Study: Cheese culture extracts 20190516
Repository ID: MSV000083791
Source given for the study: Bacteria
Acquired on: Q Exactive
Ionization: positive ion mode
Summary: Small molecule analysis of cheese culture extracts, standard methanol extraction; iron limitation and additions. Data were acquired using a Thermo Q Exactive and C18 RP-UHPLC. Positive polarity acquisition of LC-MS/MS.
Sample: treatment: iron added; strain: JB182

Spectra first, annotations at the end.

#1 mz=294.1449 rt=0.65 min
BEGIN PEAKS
(84.0446, 100) C4H6NO+
(183.1130, 18) C9H15N2O2+
(84.0810, 17) C5H10N+
(294.1456, 12) precursor
(155.1180, 12) C8H15N2O+
(209.0558, 5) C9H9N2O4+ loss of C5H11N
(138.0914, 5) C8H12NO+
(86.0966, 5) C5H12N+
(181.0609, 5) C8H9N2O3+
(129.1023, 4) C6H13N2O+
(115.0503, 4) C4H7N2O2+
(69.0703, 4) C5H9+
(120.0809, 4) C8H10N+
(226.0827, 3)
(166.0863, 3)
(139.0503, 2)
(70.0655, 2)
END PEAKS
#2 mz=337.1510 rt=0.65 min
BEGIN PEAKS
(84.0810, 100) C5H10N+
(120.0809, 26) C8H10N+
(337.1494, 22) precursor
(84.0446, 19) C4H6NO+
(112.0757, 10) C6H10NO+
(129.1023, 7) C6H13N2O+
(121.0843, 5)
(70.0655, 3)
(183.1130, 3)
(294.1450, 3)
(86.0966, 2)
END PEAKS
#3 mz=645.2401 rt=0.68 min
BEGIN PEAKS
(129.1024, 100) C6H13N2O+
(84.0810, 69) C5H10N+
(120.0809, 61) C8H10N+
(276.1558, 30)
(230.0962, 10)
(259.1292, 9)
(183.1131, 9) C9H15N2O2+
(198.1240, 6) C9H16N3O2+
(351.1160, 6)
(165.1024, 6) C9H13N2O+
(645.2383, 5) precursor
(122.0272, 5) C3H8NO2S+
(370.0894, 5)
(101.1075, 5) C5H13N2+
(353.0629, 4)
(176.0531, 4)
(217.0974, 4)
(147.1128, 3)
(139.0866, 3)
(234.0585, 3)
(181.0971, 3)
(498.1732, 2)
END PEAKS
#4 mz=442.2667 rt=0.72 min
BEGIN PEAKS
(230.1140, 100) C9H16N3O4+
(70.0656, 66) C4H8N+
(86.0966, 36) C5H12N+
(120.0810, 15) C8H10N+
(213.0873, 13) C9H13N2O4+
(84.0810, 11) C5H10N+
(133.0609, 10) C4H9N2O3+
(185.1651, 9) C10H21N2O+
(129.1024, 8) C6H13N2O+
(72.0811, 5) C4H10N+
(84.0447, 4)
(213.1599, 3)
(102.0552, 3)
(110.0716, 2)
(116.0708, 2)
END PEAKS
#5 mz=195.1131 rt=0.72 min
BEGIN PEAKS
(195.1130, 100) precursor
(70.0655, 42) C4H8N+
(98.0602, 13) C5H8NO+ loss of C5H7NO
(84.0810, 3) C5H10N+
(129.9959, 3)
(177.1025, 2)
(109.9587, 1)
END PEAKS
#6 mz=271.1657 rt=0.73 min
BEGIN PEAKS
(112.0758, 100) C6H10NO+
(271.1656, 50) precursor
(225.1601, 33) C12H21N2O2+ loss of CH2O2
(84.0810, 14) C5H10N+
(86.0966, 10) C5H12N+
(211.1080, 6) C10H15N2O3+ loss of C3H8O
(70.0655, 5) C4H8N+
(128.0818, 5)
(156.0770, 4)
(158.0814, 4)
(94.0652, 3)
(120.0809, 3)
(86.0602, 3)
(181.1338, 3)
(95.0492, 3)
(69.0703, 3)
(212.0920, 2)
(114.0916, 2)
END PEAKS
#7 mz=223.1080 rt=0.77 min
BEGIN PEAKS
(120.0809, 100) C8H10N+ phenylalanine immonium
(166.0865, 58) C9H12NO2+ from *NC(Cc1ccccc1)C(=O)O
(177.1025, 20) C10H13N2O+ loss of CH2O2
(223.1077, 4) precursor
(205.0976, 4) C11H13N2O2+ loss of H2O
(149.0599, 2) C9H9O2+ from *C(Cc1ccccc1)C(=O)O
END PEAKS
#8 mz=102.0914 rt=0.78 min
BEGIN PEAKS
(102.0915, 100) precursor
(57.0704, 31) C4H9+ loss of CH3NO
(60.0449, 20) C2H6NO+ loss of C3H6
(85.0650, 7) C5H9O+ loss of NH3
(84.0810, 3) C5H10N+ loss of H2O
(84.0446, 3)
(97.0077, 1)
(56.0500, 1) C3H6N+ loss of C2H6O
(67.0547, 1)
(58.0656, 1)
(86.0602, 1)
(53.0028, 1)
END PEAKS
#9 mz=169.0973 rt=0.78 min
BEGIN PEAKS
(169.0974, 100) precursor
(70.0655, 50) C4H8N+ loss of C4H5NO2
(85.0399, 19) C3H5N2O+ loss of C5H8O
(98.0602, 13) C5H8NO+ loss of C3H5NO
(113.1075, 12) C6H13N2+ loss of C2O2
(141.1024, 9) C7H13N2O+ loss of CO
(96.0809, 7) C6H10N+ loss of C2H3NO2
(69.0703, 6) C5H9+
(113.0347, 6) C4H5N2O2+ loss of C4H8
(84.0810, 6) C5H10N+ loss of C3H3NO2
(72.0448, 4) C3H6NO+ loss of C5H7NO
(152.0708, 4) C8H10NO2+ loss of NH3
(86.0967, 4) C5H12N+ loss of C3HNO2
(73.0400, 3) C2H5N2O+ loss of C6H8O
(152.1437, 2)
(99.0919, 2)
(124.0761, 2)
(100.1124, 1)
END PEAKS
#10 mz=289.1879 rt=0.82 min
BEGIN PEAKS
(289.1875, 100) precursor
(175.1192, 53) C6H15N4O2+
(116.0708, 23) C5H10NO2+
(230.1391, 23) C11H20NO4+ loss of CH5N3
(70.0655, 22) C4H8N+
(130.0864, 19) C6H12NO2+
(84.0810, 15) C5H10N+
(158.0927, 15) C6H12N3O2+
(115.0868, 14) C5H11N2O+
(112.0758, 13)
(120.0809, 11) C8H10N+
(271.1649, 8)
(60.0562, 8)
(112.0871, 7) C5H10N3+
(229.1552, 6) C11H21N2O3+ loss of CH4N2O
(86.0966, 5) C5H12N+
(84.0447, 5) C4H6NO+
(113.0712, 5) C5H9N2O+
(129.1025, 4) C6H13N2O+
(132.1022, 4) C6H14NO2+
(130.0975, 4) C5H12N3O+
(69.0703, 3) C5H9+
(225.1604, 3)
(142.0475, 3)
(114.0552, 2) C5H8NO2+
(72.0811, 2) C4H10N+
(186.1489, 2)
(255.1348, 2)
END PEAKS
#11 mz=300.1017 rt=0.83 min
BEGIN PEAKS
(84.0810, 100) C5H10N+
(300.1017, 22) precursor
(282.0911, 13) C12H16N3O3S+ loss of H2O
(237.0695, 12) C11H13N2O2S+ loss of CH5NO2
(264.0806, 11) C12H14N3O2S+ loss of 2 H2O
(172.0065, 10) C6H6NO3S+
(171.0226, 6) C6H7N2O2S+
(120.0809, 6) C8H10N+
(129.1023, 5) C6H13N2O+
(70.0655, 5) C4H8N+
(101.1076, 4)
(236.0855, 3)
(86.0967, 3)
(74.0063, 2)
(112.0759, 2)
(69.0703, 2)
(85.0649, 2)
END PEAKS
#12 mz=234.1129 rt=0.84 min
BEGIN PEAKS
(234.1130, 100) precursor
(86.0602, 78) C4H8NO+
(114.0551, 65) C5H8NO2+
(188.1072, 53) C12H14NO+ loss of CH2O2
(104.0707, 30) C4H10NO2+
(170.0966, 20) C12H12N+ loss of CH2O2 + H2O
(171.0806, 15) C12H11O+ loss of CH5NO2
(68.0499, 15) C4H6N+
(130.0501, 12) C5H8NO3+
(87.0442, 11) C4H7O2+
(145.0650, 9) C10H9O+ loss of C3H7NO2
(198.1126, 8)
(216.1025, 8) C13H14NO2+ loss of H2O
(216.1238, 8)
(143.0858, 8) C11H11+ loss of C2H5NO3
(56.0500, 7) C3H6N+
(121.0649, 6) C8H9O+
(107.0493, 5) C7H7O+
(84.0810, 5) C5H10N+
(128.0705, 4) C6H10NO2+
(148.9939, 4)
(120.0813, 4) C8H10N+
(85.0649, 3) C5H9O+
(103.0755, 3)
(180.1021, 3)
(95.0493, 3)
(129.1021, 3)
(70.0654, 2)
END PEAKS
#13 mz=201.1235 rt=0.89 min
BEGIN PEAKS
(86.0966, 100) C5H12N+
(201.1234, 64) precursor
(173.1286, 59) C8H17N2O2+ loss of CO
(60.0449, 41) C2H6NO+
(128.1070, 19) C7H14NO+ loss of C2H3NO2
(156.1022, 16)
(183.1128, 16) C9H15N2O2+ loss of H2O
(141.1023, 14)
(87.0554, 14) C3H7N2O+
(114.0914, 11) C6H12NO+ loss of C3H5NO2
(155.1180, 10) C8H15N2O+ loss of CH2O2
(126.0912, 7) C7H12NO+ loss of C2H5NO2
(70.0656, 6) C4H8N+
(84.0810, 6) C5H10N+
(138.0915, 5)
(153.1026, 5)
(72.0812, 4) C4H10N+
(72.0448, 4)
(84.0446, 3) C4H6NO+
(171.1130, 3)
(116.0706, 3) C5H10NO2+ loss of C4H7NO
(85.0399, 3)
(69.0703, 2) C5H9+
(70.0291, 2) C3H4NO+
(99.0552, 2)
(110.0963, 2) C7H12N+ loss of C2H5NO3
END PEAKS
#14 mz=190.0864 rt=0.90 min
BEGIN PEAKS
(130.0652, 100) C9H8N+ loss of C2H4O2
(144.0809, 95) C10H10N+ loss of CH2O2
(118.0652, 45) C8H8N+ loss of C3H4O2
(172.0758, 37) C11H10NO+ loss of H2O
(190.0863, 30) precursor
(70.0655, 24) C4H8N+
(84.0809, 13)
(73.0287, 9) C3H5O2+
(107.0492, 8) C7H7O+ loss of C4H5NO
(160.0759, 6) C10H10NO+ loss of CH2O
(173.0965, 5)
(172.1120, 4)
(84.0445, 4)
(132.0812, 3)
(143.0731, 3)
(145.1014, 2)
(96.0805, 2)
END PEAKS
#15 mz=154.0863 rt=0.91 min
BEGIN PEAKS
(154.0864, 100) precursor
(137.0598, 51) C8H9O2+ loss of NH3
(125.0598, 20) C7H9O2+ loss of CH3N
(112.0757, 11) C6H10NO+ loss of C2H2O
(109.9587, 10)
(126.0914, 6) C7H12NO+ loss of CO
(91.0543, 5) C7H7+ loss of CH5NO2
(95.0492, 3) C6H7O+ loss of C2H5NO
(84.0810, 3) C5H10N+ loss of C3H2O2
(136.0756, 2) C8H10NO+ loss of H2O
(109.0648, 2) C7H9O+ loss of CH3NO
(56.0500, 2)
END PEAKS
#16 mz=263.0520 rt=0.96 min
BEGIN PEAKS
(86.0966, 100) C5H12N+
(215.0486, 78) C8H11N2O3S+ loss of CH4S
(138.0788, 37) C7H10N2O+•
(169.0608, 20) C7H9N2O3+ loss of C2H6S2
(263.0518, 15) precursor
(125.0710, 14) C6H9N2O+
(84.0809, 12) C5H10N+
(150.0584, 11) C5H12NO2S+
(153.0482, 8) C7H9N2S+
(120.0809, 8) C8H10N+
(137.0710, 7) C7H9N2O+
(217.0466, 6) C8H13N2OS2+ loss of CH2O2
(130.0863, 6) C6H12NO2+
(165.0661, 5) C8H9N2O2+ loss of CH6OS2
(78.9673, 5) CH3S2+
(69.0702, 4) C5H9+
(114.0549, 4)
(127.0325, 3)
(97.0523, 3)
(133.0319, 3)
(111.0918, 2)
(129.1023, 2)
END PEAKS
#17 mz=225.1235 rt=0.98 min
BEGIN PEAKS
(86.0966, 100) C5H12N+
(180.1132, 55)
(84.0446, 52) C4H6NO+
(197.1285, 39) C10H17N2O2+ loss of CO
(129.0659, 16) C5H9N2O2+ loss of C6H8O
(193.0796, 10)
(225.1243, 9) precursor
(141.0659, 6) C6H9N2O2+ loss of C5H8O
(207.1258, 5)
(109.0635, 4)
(83.0606, 4) C4H7N2+
(95.0604, 4) C5H7N2+
(69.0702, 3)
(110.0713, 3)
(169.1336, 2)
END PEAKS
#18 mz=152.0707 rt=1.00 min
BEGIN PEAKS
(135.0440, 100) C8H7O2+ loss of NH3
(107.0491, 89) C7H7O+ loss of CH3NO
(95.0491, 49) C6H7O+ loss of C2H3NO
(152.0705, 20) precursor
(79.0544, 9) C6H7+ loss of C2H3NO2
END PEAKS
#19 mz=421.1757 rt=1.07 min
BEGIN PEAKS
(167.0817, 100) C8H11N2O2+
(162.0763, 63) C6H12NO4+
(214.1012, 45) C9H16N3OS+
(144.0657, 45) C6H10NO3+
(84.0446, 26) C4H6NO+
(166.0977, 26) C8H12N3O+
(184.1082, 22) C8H14N3O2+
(83.0606, 22) C4H7N2+
(70.0655, 19) C4H8N+
(403.1652, 18) C16H27N4O6S+ loss of H2O
(242.0963, 18) C10H16N3O2S+
(104.0530, 14) C4H10NS+
(84.0810, 14) C5H10N+
(215.0854, 13) C9H15N2O2S+
(102.0551, 12) C4H8NO2+
(56.0500, 12) C3H6N+
(232.1115, 9) C9H18N3O2S+
(86.0967, 9) C5H12N+
(243.0800, 9) C10H15N2O3S+
(101.0711, 7) C4H9N2O+
(110.0714, 7) C5H8N3+
(260.1063, 6) C10H18N3O3S+
(120.0808, 5) C8H10N+
(129.1022, 5) C6H13N2O+
(139.0865, 5) C7H11N2O+
(293.1178, 4) C11H21N2O5S+
(122.0601, 4) C7H8NO+
(61.0112, 4) C2H5S+
END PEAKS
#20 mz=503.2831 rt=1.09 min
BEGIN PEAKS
(186.0875, 100) C7H12N3O3+
(285.1560, 42) C12H21N4O4+
(86.0966, 18) C5H12N+
(169.0609, 17) C7H9N2O3+
(72.0811, 13) C4H10N+
(185.1651, 8) C10H21N2O+
(141.0659, 7) C6H9N2O2+
(240.1343, 7) C11H18N3O3+
(257.1612, 6) C11H21N4O3+
(213.1601, 5) C11H21N2O2+
(158.0926, 4)
(398.2392, 4)
(200.1395, 4)
(219.1348, 3)
(353.2190, 3)
(84.0808, 3)
(370.2446, 2)
END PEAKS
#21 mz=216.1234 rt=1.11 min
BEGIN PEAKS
(86.0602, 100) C4H8NO+
(216.1232, 65) precursor
(198.1125, 36) C10H16NO3+ loss of H2O
(130.0500, 30) C5H8NO3+ loss of C5H10O
(69.0339, 24) C4H5O+
(142.0863, 17) C7H12NO2+ loss of C3H6O2
(124.0758, 15) C7H10NO+ loss of C3H8O3
(87.0442, 13) C4H7O2+
(188.1283, 12) C9H18NO3+ loss of CO
(170.1542, 11)
(114.0551, 11) C5H8NO2+
(113.0598, 11) C6H9O2+
(131.0703, 10) C6H11O3+ loss of C4H7NO
(84.0446, 9) C4H6NO+
(160.0970, 8) C7H14NO3+ loss of C3H4O
(58.0656, 8) C3H8N+
(85.0649, 7) C5H9O+
(95.0492, 5) C6H7O+
(180.1020, 5) C10H14NO2+ loss of 2 H2O
(112.0393, 4) C5H6NO2+
(59.0496, 4) C3H7O+
(86.0965, 4) C5H12N+
(170.1177, 4) C9H16NO2+ loss of CH2O2
(69.0702, 4) C5H9+
(104.0705, 4)
(57.0704, 4)
(103.0756, 4)
(112.0756, 3)
END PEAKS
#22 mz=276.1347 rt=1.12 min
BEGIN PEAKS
(120.0808, 100) C8H10N+
(231.1131, 56) C13H15N2O2+ loss of CH3NO
(259.1079, 52) C14H15N2O3+ loss of NH3
(84.0446, 25) C4H6NO+
(84.0810, 25) C5H10N+
(186.0915, 11) C12H12NO+ loss of C2H6N2O2
(129.1023, 9) C6H13N2O+
(276.1314, 8) precursor
(83.0605, 4)
(70.0655, 3)
(159.0918, 2)
END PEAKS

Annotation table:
1 (294.1449): Composition C14H20N3O4+; not identified further.
2 (337.1510): Composition C15H21N4O5+; not identified further. Another ion of the same compound would help confirm this.
3 (645.2401): C26H41N6O9S2+; most likely C26H40N6O9S2 as [M+H]+. No structure assigned. Likely class: Polypeptides.
Structure candidates for C26H40N6O9S2 [M+H]+, most likely first: NCCCCC(NC(=O)C(CSSCC(N)C(=O)O)NC(=O)C(N)Cc1ccccc1)C(=O)NC(CCC(=O)O)C(=O)O (in silico): 0.23; something else: 0.77
4 (442.2667): C20H36N5O6+; most likely C20H35N5O6 as [M+H]+. No structure assigned.
Structure candidates for C20H35N5O6 [M+H]+, most likely first: CC(C)CC(N)C(=O)NC(C(=O)N1CCCC1C(=O)NC(CC(N)=O)C(=O)O)C(C)C (in silico): 0.07; CCC(C)C(N)C(=O)NC(C(=O)N1CCCC1C(=O)NC(CC(N)=O)C(=O)O)C(C)C (in silico): 0.04; something else: 0.89
5 (195.1131): Composition C10H15N2O2+; not identified further.
6 (271.1657): C13H23N2O4+; most likely C13H22N2O4 as [M+H]+. No structure assigned. Likely class: Carboxylic acids and derivatives.
Structure candidates for C13H22N2O4 [M+H]+, most likely first: 3-methyl-2-[(7-oxoazepane-2-carbonyl)amino]pentanoic acid, CCC(C)C(NC(=O)C1CCCCC(=O)N1)C(=O)O: 0.15; something else: 0.85
7 (223.1080): Putatively Glycyl-L-phenylalanine (C11H14N2O3, [M+H]+): NCC(=O)NC(Cc1ccccc1)C(=O)O
8 (102.0914): Composition C5H12NO+; not identified further.
9 (169.0973): C8H13N2O2+; most likely C8H12N2O2 as [M+H]+. No structure assigned.
Structure candidates for C8H12N2O2 [M+H]+, most likely first: Cyclo(-Ala-Pro), CC1N=C(O)C2CCCN2C1=O: 0.35; something else: 0.65
10 (289.1879): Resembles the [M+H]+ spectrum of isoleucylarginine (CCC(C)C(N)C(=O)NC(CCCN=C(N)N)C(=O)O, m/z 288.2030); the precursor differs by +O -HN. 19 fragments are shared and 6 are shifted. Ion C12H25N4O4+, neutral C12H24N4O4. The scaffold is a hypothesis.
11 (300.1017): C12H18N3O4S+; most likely C12H17N3O4S as [M+H]+. No structure assigned. Likely class: Carboxylic acids and derivatives.
Structure candidates for C12H17N3O4S [M+H]+, most likely first: CC(=O)c1nc(C(=O)NC(CCCCN)C(=O)O)cs1 (in silico): 0.14; something else: 0.86
12 (234.1129): Composition C13H16NO3+; not identified further.
13 (201.1235): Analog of Ser-Ile (CCC(C)C(NC(=O)C(N)CO)C(=O)O); mass difference -18.0106, -H2O. 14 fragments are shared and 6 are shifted. Ion formula C9H17N2O3+. Treat the relationship as a lead only.
14 (190.0864): C11H12NO2+; most likely C11H11NO2 as [M+H]+. No structure assigned.
Structure candidates for C11H11NO2 [M+H]+, most likely first: 2-hydroxy-3-(1H-indol-3-yl)propanal, O=CC(O)Cc1c[nH]c2ccccc12: 0.13; 2-hydroxy-3-(1H-indol-2-yl)propanal, O=CC(O)Cc1cc2ccccc2[nH]1: 0.05; something else: 0.82
15 (154.0863): Composition C8H12NO2+; not identified further.
16 (263.0520): Ion C9H15N2O3S2+; neutral C9H14N2O3S2, RDBE 4; structure open.
17 (225.1235): Composition C11H17N2O3+; not identified further.
Structure candidates, most likely first: Pyroglutamylleucine, CC(C)CC(NC(=O)C1CCC(=O)N1)C(=O)O as [M+H-H2O]+: 0.14; CC(C)CC1NC(=O)C(CCC(=O)O)NC1=O as [M+H-H2O]+: 0.13; CC(C)CC1NC(=O)C2CC(=O)CN2C1=O as [M+H]+ (in silico): 0.03; something else: 0.70
18 (152.0707): Composition C8H10NO2+; not identified further.
19 (421.1757): C16H29N4O7S+; most likely C16H28N4O7S as [M+H]+. No structure assigned.
Structure candidates for C16H28N4O7S [M+H]+, most likely first: COC(=O)C(CCC(=O)O)NC(=O)C(CCSC)NC(=O)C(N)CCC(N)=O (in silico): 0.19; something else: 0.81
20 (503.2831): C21H39N6O8+; most likely C21H38N6O8 as [M+H]+. No structure assigned.
21 (216.1234): Composition C10H18NO4+; not identified further.
Structure candidates for C10H19NO5 [M+H-H2O]+, most likely first: Hopantenic acid, CC(C)(CO)C(O)C(=O)NCCCC(=O)O: 0.30; CC(CNC(=O)C(O)C(C)(C)CO)C(=O)O: 0.30; something else: 0.40
22 (276.1347): Composition C14H18N3O3+; not identified further. Possibly formed in the source.
